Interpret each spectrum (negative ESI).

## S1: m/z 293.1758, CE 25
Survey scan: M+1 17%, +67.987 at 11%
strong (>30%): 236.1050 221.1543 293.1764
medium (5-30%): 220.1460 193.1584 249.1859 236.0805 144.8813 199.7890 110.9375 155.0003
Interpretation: C17H25O4-; most likely C17H26O4 as [M-H]-. No structure assigned. RT = 1252 s.
Annotated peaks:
293.1764 C17H25O4- (precursor)
249.1859 C16H25O2-
236.1050 C13H16O4-•
221.1543 C14H21O2-
220.1460 C14H20O2-•
Possible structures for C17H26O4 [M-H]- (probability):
CC(C)(C)C1=CC(O)(CCC(=O)O)C=C(C(C)(C)C)C1=O, p=0.36
CCOC(=O)C1=CC(O)(C(C)(C)C)C(=O)C(C(C)(C)C)=C1, p=0.04
(3,5-ditert-butyl-4-hydroxyphenyl) 3-hydroxypropanoate, CC(C)(C)c1cc(OC(=O)CCO)cc(C(C)(C)C)c1O, p=0.04
not listed, p=0.56

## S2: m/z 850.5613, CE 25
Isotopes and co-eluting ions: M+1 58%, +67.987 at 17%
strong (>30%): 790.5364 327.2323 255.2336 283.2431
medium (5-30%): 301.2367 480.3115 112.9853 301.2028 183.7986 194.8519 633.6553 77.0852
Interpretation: Lipid: PC 16:0_22:6 (C46H80NO8P, [M+HCOO]-). Chain lengths come from the fragments; sn-positions and double-bond positions are open. RT = 1253 s.
Annotated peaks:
790.5364 C45H77NO8P-
480.3115 C30H42NO4-
327.2323 C22H31O2-
301.2028 C16H29O5-
283.2431 C21H31-
255.2336 C16H31O2-

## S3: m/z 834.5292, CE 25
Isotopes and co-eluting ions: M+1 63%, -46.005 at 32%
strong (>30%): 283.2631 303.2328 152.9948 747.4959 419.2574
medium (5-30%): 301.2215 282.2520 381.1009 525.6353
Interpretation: The ion is C46H77NO10P-. Class: Glycerophospholipids. RT = 1255 s.
Annotated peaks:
747.4959 C43H72O8P-
419.2574 C21H40O6P-
303.2328 C20H31O2-
283.2631 C18H35O2-
152.9948 C3H6O5P-

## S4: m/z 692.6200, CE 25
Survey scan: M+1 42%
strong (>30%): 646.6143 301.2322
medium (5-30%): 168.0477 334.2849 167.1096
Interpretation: The ion is C43H82NO5-. Class: Sphingolipids. RT = 1256 s.
Annotated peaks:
646.6143 C42H80NO3-

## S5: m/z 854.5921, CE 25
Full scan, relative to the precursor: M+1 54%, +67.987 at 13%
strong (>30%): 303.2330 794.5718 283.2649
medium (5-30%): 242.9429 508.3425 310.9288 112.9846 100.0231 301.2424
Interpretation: Head-group and chain ions give phosphatidylcholine: PC 18:0_20:4, C46H84NO8P, [M+HCOO]-. RT = 1256 s.
Annotated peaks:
794.5718 C45H81NO8P-
303.2330 C20H31O2-
283.2649 C18H35O2-

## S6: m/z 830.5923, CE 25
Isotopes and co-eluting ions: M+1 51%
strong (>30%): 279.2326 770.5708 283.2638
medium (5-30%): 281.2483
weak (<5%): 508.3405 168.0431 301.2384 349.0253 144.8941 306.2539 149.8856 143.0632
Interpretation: Level 3: PC 18:0_18:2 | C44H84NO8P | [M+HCOO]-. RT = 1257 s.
Annotated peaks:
770.5708 C43H81NO8P-
508.3405 C25H51NO7P-
283.2638 C18H35O2-
281.2483 C18H33O2-
279.2326 C18H31O2-

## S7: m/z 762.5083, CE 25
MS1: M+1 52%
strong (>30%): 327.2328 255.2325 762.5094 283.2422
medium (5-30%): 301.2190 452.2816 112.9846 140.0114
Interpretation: Head-group and chain ions give phosphatidylethanolamine: PE 16:0_22:6, C43H74NO8P, [M-H]-. RT = 1257 s.
Annotated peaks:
762.5094 C43H73NO8P- (precursor)
327.2328 C22H31O2-
283.2422 C21H31-
255.2325 C16H31O2-
140.0114 C2H7NO4P-

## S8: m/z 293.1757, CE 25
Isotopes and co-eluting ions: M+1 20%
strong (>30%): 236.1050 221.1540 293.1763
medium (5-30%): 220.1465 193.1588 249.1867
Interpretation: C17H25O4-; most likely C17H26O4 as [M-H]-. No structure assigned. RT = 1258 s.
Annotated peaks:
293.1763 C17H25O4- (precursor)
249.1867 C16H25O2-
236.1050 C13H16O4-•
221.1540 C14H21O2-
220.1465 C14H20O2-•
193.1588 C13H21O-
Possible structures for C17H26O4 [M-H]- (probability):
CC(C)(C)C1=CC(O)(CCC(=O)O)C=C(C(C)(C)C)C1=O, p=0.36
CCOC(=O)C1=CC(O)(C(C)(C)C)C(=O)C(C(C)(C)C)=C1, p=0.04
(3,5-ditert-butyl-4-hydroxyphenyl) 3-hydroxypropanoate, CC(C)(C)c1cc(OC(=O)CCO)cc(C(C)(C)C)c1O, p=0.04
not listed, p=0.56

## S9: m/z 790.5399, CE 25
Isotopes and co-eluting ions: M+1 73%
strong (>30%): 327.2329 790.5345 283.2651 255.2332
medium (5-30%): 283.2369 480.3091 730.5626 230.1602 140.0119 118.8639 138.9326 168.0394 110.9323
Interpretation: Level 3: PE 18:0_22:6 | C45H78NO8P | [M-H]-. RT = 1259 s.
Annotated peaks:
790.5345 C45H77NO8P- (precursor)
480.3091 C23H47NO7P-
327.2329 C22H31O2-
255.2332 C16H31O2-
140.0119 C2H7NO4P-

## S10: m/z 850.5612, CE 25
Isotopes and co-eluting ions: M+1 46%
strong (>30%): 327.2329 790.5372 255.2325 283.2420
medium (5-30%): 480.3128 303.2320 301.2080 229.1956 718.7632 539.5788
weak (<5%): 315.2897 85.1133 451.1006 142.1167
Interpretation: phosphatidylcholine; PC 16:0_22:6; C46H80NO8P; [M+HCOO]-. RT = 1260 s.
Annotated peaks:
790.5372 C45H77NO8P-
480.3128 C30H42NO4-
327.2329 C22H31O2-
315.2897 C19H39O3-
303.2320 C20H31O2-
283.2420 C21H31-
255.2325 C16H31O2-
229.1956 C17H25-

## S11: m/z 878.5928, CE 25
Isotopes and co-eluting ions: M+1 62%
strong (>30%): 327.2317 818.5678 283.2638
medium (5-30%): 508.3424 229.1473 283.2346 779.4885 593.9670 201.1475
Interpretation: phosphatidylcholine; PC 18:0_22:6; C48H84NO8P; [M+HCOO]-. RT = 1261 s.
Annotated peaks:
818.5678 C47H81NO8P-
508.3424 C32H46NO4-
327.2317 C22H31O2-
283.2638 C18H35O2-
229.1473 C15H19NO-•

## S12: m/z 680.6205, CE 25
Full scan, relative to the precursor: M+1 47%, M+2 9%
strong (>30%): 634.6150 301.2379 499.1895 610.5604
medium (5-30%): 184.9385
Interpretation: The ion is C42H82NO5-. Class: Sphingolipids. RT = 1262 s.
Annotated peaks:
634.6150 C41H80NO3-
301.2379 C17H33O4-

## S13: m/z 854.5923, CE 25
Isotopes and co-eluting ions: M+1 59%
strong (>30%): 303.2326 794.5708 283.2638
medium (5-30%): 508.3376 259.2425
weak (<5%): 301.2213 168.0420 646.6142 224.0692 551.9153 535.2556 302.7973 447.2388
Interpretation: Level 3: PC 18:0_20:4 | C46H84NO8P | [M+HCOO]-. Double-bond positions are not determined. RT = 1263 s.
Annotated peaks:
794.5708 C45H81NO8P-
303.2326 C20H31O2-
283.2638 C18H35O2-
259.2425 C19H31-

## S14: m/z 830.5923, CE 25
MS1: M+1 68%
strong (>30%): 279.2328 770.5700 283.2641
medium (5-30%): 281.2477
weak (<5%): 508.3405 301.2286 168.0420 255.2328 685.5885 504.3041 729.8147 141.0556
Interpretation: Level 3: PC 18:0_18:2 | C44H84NO8P | [M+HCOO]-. Chain lengths come from the fragments; sn-positions and double-bond positions are open. RT = 1264 s.
Annotated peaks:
770.5700 C43H81NO8P-
508.3405 C25H51NO7P-
283.2641 C18H35O2-
281.2477 C18H33O2-
279.2328 C18H31O2-

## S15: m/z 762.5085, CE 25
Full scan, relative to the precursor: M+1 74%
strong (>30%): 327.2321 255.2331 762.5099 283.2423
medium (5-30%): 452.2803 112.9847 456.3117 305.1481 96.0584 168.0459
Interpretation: [M-H]- of PE 38:6, C43H74NO8P. RT = 1265 s.
Annotated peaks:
762.5099 C43H73NO8P- (precursor)
456.3117 C28H42NO4-
452.2803 C28H38NO4-
327.2321 C22H31O2-
283.2423 C21H31-
255.2331 C16H31O2-
168.0459 C11H6NO-

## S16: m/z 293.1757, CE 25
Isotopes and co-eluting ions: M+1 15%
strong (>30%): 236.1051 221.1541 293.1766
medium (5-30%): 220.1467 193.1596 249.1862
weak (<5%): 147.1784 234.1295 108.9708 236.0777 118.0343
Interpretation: The ion is C17H25O4-. RT = 1265 s.
Annotated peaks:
293.1766 C17H25O4- (precursor)
249.1862 C16H25O2-
236.1051 C13H16O4-•
221.1541 C14H21O2-
220.1467 C14H20O2-•
193.1596 C13H21O-

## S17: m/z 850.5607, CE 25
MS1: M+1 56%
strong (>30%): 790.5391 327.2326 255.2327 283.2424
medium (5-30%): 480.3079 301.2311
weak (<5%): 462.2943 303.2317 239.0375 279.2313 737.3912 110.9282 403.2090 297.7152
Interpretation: Head-group and chain ions give phosphatidylcholine: PC 16:0_22:6, C46H80NO8P, [M+HCOO]-. Chain lengths come from the fragments; sn-positions and double-bond positions are open. RT = 1267 s.
Annotated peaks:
790.5391 C45H77NO8P-
480.3079 C23H47NO7P-
327.2326 C22H31O2-
303.2317 C20H31O2-
283.2424 C21H31-
255.2327 C16H31O2-

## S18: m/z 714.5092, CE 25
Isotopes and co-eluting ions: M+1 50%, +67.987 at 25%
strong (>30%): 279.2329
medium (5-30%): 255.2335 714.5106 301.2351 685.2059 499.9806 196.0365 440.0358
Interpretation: Level 3: PE 16:0_18:2 | C39H74NO8P | [M-H]-. RT = 1268 s.
Annotated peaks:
714.5106 C39H73NO8P- (precursor)
279.2329 C18H31O2-
255.2335 C16H31O2-

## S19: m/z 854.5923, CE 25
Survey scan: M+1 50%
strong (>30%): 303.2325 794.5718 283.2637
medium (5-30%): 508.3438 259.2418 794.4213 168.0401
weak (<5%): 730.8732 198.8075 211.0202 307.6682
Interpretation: [M+HCOO]- of PC 18:0_20:4, C46H84NO8P (rule-based lipid annotation). RT = 1270 s.
Annotated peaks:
794.5718 C45H81NO8P-
303.2325 C20H31O2-
283.2637 C18H35O2-

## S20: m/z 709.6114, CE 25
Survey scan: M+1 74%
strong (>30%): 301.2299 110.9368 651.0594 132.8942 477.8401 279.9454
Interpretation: Not annotated. RT = 1271 s

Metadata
Instrument: Thermo Q Exactive Plus Orbitrap
Preparation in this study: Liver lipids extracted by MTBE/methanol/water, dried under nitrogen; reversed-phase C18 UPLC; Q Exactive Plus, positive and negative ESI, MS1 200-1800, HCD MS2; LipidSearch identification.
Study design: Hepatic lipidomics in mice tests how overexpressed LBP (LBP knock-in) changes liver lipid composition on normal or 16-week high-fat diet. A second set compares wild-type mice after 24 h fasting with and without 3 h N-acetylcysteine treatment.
Method: negative mode, reversed phase C18
Run type: pooled QC
This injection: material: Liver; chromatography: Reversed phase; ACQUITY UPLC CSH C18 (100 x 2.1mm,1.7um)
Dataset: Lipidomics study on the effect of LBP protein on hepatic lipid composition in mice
